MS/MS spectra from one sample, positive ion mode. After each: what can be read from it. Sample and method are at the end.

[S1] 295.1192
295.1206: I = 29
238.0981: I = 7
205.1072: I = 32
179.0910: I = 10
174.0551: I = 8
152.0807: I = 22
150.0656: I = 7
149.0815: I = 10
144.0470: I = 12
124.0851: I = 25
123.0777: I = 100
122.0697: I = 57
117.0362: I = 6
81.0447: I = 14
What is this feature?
Formula C16H14N4O2 ([M+H]+), rings plus double bonds: 12. No structure assigned. RT 28 s.
Annotated peaks: 295.1206 C16H15N4O2+ (precursor); 179.0910 C8H11N4O+; 174.0551 C10H8NO2+; 152.0807 C7H10N3O+; 150.0656 C7H8N3O+; 149.0815 C7H9N4+; 123.0777 C6H9N3+•; 122.0697 C6H8N3+; 81.0447 C4H5N2+

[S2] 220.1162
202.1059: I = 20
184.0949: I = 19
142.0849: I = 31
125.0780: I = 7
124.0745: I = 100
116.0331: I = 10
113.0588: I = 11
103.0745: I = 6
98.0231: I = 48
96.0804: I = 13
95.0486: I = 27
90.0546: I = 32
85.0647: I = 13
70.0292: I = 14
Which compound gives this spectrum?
Best structure, with high confidence: pantothenic acid, CC(C)(CO)C(O)C(=O)NCCC(=O)O (C9H17NO5, [M+H]+). Confidence 0.95. RT 37 s.
Ranked candidates for C9H17NO5 [M+H]+: 0.95 pantothenic acid, CC(C)(CO)C(O)C(=O)NCCC(=O)O; 0.05 none of these
Annotated peaks: 202.1059 C9H16NO4+ loss of H2O; 184.0949 C9H14NO3+ loss of 2 H2O; 142.0849 C7H12NO2+ loss of C2H6O3; 116.0331 C4H6NO3+; 113.0588 C6H9O2+; 103.0745 C5H11O2+; 98.0231 C4H4NO2+; 96.0804 C6H10N+; 95.0486 C6H7O+; 90.0546 C3H8NO2+; 85.0647 C5H9O+; 70.0292 C3H4NO+

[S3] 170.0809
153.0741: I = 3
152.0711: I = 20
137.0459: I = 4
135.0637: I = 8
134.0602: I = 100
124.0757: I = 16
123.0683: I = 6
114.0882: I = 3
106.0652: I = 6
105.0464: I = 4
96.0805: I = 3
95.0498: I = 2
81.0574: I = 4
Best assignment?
[M+H]+ of pyridoxine (C8H11NO3); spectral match. c1(CO)cnc(C)c(O)c1CO. RT 47 s.
Annotated peaks: 134.0602 C8H8NO+ loss of 2 H2O; 106.0652 C7H8N+ loss of CH2O2 + H2O; 96.0805 C6H10N+ loss of C2H2O3

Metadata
Source given for the study: food metagenome
Instrument: maXis
Preparation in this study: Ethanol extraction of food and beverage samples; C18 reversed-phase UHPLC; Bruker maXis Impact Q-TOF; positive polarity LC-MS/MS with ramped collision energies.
This injection: method: C18 RP-UHPLC, Bruker maXis Impact Q-TOF, positive mode LC-MS/MS; extract: ethanol; material: food and beverage
Data set: Global Foodomics dataset 3500
Accession: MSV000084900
